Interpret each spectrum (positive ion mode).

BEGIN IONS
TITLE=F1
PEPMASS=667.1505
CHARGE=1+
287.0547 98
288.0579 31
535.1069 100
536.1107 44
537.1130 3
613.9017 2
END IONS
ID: The ion is C29H31O18+. RT = 46.9 min Collision energy 35.
Fragment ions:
  535.1069 C24H23O14+
  287.0547 C15H11O6+

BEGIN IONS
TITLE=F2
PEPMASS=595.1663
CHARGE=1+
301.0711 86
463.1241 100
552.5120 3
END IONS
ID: The ion is C27H31O15+. RT = 47.6 min Collision energy 35.
Fragment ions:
  463.1241 C22H23O11+
  301.0711 C16H13O6+

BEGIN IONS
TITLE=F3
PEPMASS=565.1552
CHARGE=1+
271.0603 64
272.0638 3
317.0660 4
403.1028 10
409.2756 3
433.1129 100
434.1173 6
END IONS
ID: The ion is C26H29O14+. RT = 47.7 min Collision energy 35.
Fragment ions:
  433.1129 C21H21O10+
  403.1028 C20H19O9+
  271.0603 C15H11O5+

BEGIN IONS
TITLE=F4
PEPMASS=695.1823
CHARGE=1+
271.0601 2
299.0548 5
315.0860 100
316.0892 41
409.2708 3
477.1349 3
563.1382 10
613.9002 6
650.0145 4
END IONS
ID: The ion is C31H35O18+. RT = 52.5 min Collision energy 35.
Fragment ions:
  563.1382 C26H27O14+
  315.0860 C17H15O6+
  299.0548 C16H11O6+

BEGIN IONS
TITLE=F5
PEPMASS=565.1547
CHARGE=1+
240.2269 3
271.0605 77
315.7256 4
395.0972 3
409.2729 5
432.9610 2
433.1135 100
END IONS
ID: The ion is C26H29O14+. RT = 54.1 min Collision energy 35.
Fragment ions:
  433.1135 C21H21O10+
  271.0605 C15H11O5+

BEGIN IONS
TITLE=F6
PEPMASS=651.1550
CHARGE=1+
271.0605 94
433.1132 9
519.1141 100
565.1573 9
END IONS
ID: Likely formula C29H30O17 ([M+H]+, ion C29H31O17+). RT = 54.6 min Collision energy 35.
Fragment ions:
  565.1573 C26H29O14+ loss of C3H2O3
  519.1141 C24H23O13+
  433.1132 C21H21O10+
  271.0605 C15H11O5+

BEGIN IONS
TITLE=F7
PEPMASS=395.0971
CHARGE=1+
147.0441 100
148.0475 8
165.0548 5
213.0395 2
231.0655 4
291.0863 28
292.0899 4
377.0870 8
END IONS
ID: The ion is C18H19O10+. Class: Cinnamic acids and derivatives. RT = 57.5 min Collision energy 35.
Fragment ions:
  377.0870 C18H17O9+ loss of H2O
  291.0863 C15H15O6+
  165.0548 C9H9O3+
  147.0441 C9H7O2+

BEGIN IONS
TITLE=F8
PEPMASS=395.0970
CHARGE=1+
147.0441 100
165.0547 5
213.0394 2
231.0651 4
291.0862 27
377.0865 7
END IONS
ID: The ion is C18H19O10+. Class: Cinnamic acids and derivatives. RT = 57.9 min Collision energy 35.
Fragment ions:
  377.0865 C18H17O9+ loss of H2O
  291.0862 C15H15O6+
  231.0651 C13H11O4+
  165.0547 C9H9O3+
  147.0441 C9H7O2+

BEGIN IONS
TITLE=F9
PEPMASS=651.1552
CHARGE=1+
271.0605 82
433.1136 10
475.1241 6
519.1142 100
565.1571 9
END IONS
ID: Likely formula C29H30O17 ([M+H]+, ion C29H31O17+). RT = 58.5 min Collision energy 35.
Fragment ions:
  565.1571 C26H29O14+ loss of C3H2O3
  519.1142 C24H23O13+
  475.1241 C23H23O11+
  433.1136 C21H21O10+
  271.0605 C15H11O5+

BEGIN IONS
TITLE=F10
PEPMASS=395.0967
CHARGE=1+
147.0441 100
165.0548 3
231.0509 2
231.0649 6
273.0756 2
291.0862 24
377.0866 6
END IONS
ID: The ion is C18H19O10+. Class: Cinnamic acids and derivatives. RT = 59.2 min Collision energy 35.
Fragment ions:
  377.0866 C18H17O9+ loss of H2O
  291.0862 C15H15O6+
  231.0649 C13H11O4+
  147.0441 C9H7O2+

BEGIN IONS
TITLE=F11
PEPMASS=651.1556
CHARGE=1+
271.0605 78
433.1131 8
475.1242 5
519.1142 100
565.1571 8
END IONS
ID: Likely formula C29H30O17 ([M+H]+, ion C29H31O17+). RT = 59.4 min Collision energy 35.
Fragment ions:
  565.1571 C26H29O14+ loss of C3H2O3
  519.1142 C24H23O13+
  475.1242 C23H23O11+
  433.1131 C21H21O10+
  271.0605 C15H11O5+

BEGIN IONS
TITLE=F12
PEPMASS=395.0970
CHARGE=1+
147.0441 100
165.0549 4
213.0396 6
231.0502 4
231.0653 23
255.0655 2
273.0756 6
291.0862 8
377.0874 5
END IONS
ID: The ion is C18H19O10+. Class: Cinnamic acids and derivatives. RT = 60.0 min Collision energy 35.
Fragment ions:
  377.0874 C18H17O9+ loss of H2O
  291.0862 C15H15O6+
  273.0756 C15H13O5+
  231.0653 C13H11O4+
  213.0396 C9H9O6+
  165.0549 C9H9O3+
  147.0441 C9H7O2+

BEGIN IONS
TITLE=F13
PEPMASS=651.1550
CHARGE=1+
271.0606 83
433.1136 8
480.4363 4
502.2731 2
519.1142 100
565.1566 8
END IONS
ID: Likely formula C29H30O17 ([M+H]+, ion C29H31O17+). RT = 60.3 min Collision energy 35.
Fragment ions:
  565.1566 C26H29O14+ loss of C3H2O3
  519.1142 C24H23O13+
  433.1136 C21H21O10+
  271.0606 C15H11O5+

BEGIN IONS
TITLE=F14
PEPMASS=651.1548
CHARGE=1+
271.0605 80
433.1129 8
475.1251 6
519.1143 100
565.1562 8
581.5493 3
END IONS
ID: Likely formula C29H30O17 ([M+H]+, ion C29H31O17+). RT = 61.3 min Collision energy 35.
Fragment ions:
  565.1562 C26H29O14+ loss of C3H2O3
  519.1143 C24H23O13+
  475.1251 C23H23O11+
  433.1129 C21H21O10+
  271.0605 C15H11O5+

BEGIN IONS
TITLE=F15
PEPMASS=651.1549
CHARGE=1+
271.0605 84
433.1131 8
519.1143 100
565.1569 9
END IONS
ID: Likely formula C29H30O17 ([M+H]+, ion C29H31O17+). RT = 62.1 min Collision energy 35.
Fragment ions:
  565.1569 C26H29O14+ loss of C3H2O3
  519.1143 C24H23O13+
  433.1131 C21H21O10+
  271.0605 C15H11O5+

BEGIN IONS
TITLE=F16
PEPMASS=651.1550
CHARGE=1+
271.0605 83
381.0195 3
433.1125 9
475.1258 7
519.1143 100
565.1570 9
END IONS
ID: Likely formula C29H30O17 ([M+H]+, ion C29H31O17+). RT = 64.6 min Collision energy 35.
Fragment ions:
  565.1570 C26H29O14+ loss of C3H2O3
  519.1143 C24H23O13+
  475.1258 C23H23O11+
  433.1125 C21H21O10+
  271.0605 C15H11O5+

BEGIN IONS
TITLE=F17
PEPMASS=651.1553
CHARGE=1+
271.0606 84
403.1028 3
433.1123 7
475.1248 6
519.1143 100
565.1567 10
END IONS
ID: Likely formula C29H30O17 ([M+H]+, ion C29H31O17+). RT = 66.3 min Collision energy 35.
Fragment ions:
  565.1567 C26H29O14+ loss of C3H2O3
  519.1143 C24H23O13+
  475.1248 C23H23O11+
  433.1123 C21H21O10+
  271.0606 C15H11O5+

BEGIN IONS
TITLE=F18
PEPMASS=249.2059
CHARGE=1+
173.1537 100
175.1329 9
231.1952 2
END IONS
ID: Likely formula C13H28O4 ([M+H]+, ion C13H29O4+). Class: Organooxygen compounds. RT = 69.9 min Collision energy 35.
Fragment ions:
  175.1329 C9H19O3+ loss of C4H10O
  173.1537 C10H21O2+ loss of C3H8O2

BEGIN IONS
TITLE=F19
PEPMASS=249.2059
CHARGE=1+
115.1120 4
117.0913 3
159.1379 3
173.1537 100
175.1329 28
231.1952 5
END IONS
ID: Likely formula C13H28O4 ([M+H]+, ion C13H29O4+). Class: Organooxygen compounds. RT = 72.5 min Collision energy 35.
Fragment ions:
  231.1952 C13H27O3+ loss of H2O
  175.1329 C9H19O3+ loss of C4H10O
  173.1537 C10H21O2+ loss of C3H8O2
  115.1120 C7H15O+

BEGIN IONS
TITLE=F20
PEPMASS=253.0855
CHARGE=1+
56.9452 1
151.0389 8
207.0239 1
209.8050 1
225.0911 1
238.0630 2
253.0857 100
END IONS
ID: The ion is C16H13O3+. RT = 73.5 min Collision energy 35.
Fragment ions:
  253.0857 precursor
  238.0630 C15H10O3+•
  225.0911 C15H13O2+ loss of CO
  151.0389 C8H7O3+

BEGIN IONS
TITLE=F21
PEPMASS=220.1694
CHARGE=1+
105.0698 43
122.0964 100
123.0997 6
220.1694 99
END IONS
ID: Likely formula C14H21NO ([M+H]+, ion C14H22NO+). Class: Fatty Acyls. RT = 76.6 min Collision energy 35.
Fragment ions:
  220.1694 precursor
  122.0964 C8H12N+ loss of C6H10O
  105.0698 C8H9+
Chance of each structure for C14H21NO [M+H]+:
  3-methyl-N-(2-phenylethyl)pentanamide, CCC(C)CC(=O)NCCc1ccccc1: 13%
  Phenylethylamide 219.2, CCCCCC(=O)NCCc1ccccc1: 9%
  none of these: 78%

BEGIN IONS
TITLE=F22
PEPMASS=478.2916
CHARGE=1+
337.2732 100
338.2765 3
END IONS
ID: The ion is C23H45NO7P+. RT = 78.2 min Collision energy 35.
Fragment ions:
  337.2732 C21H37O3+

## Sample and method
Listed for the study as a whole: Petroselinum crispum, blank sample
MS platform: LTQ-FT (Thermo Fisher Scientific)
Sample metadata: cultivar: Paramount; treatment: greenhouse grown, 34S labeled; organism: Petroselinum crispum; tissue: shoot
Title: LC-MS analysis of parsley
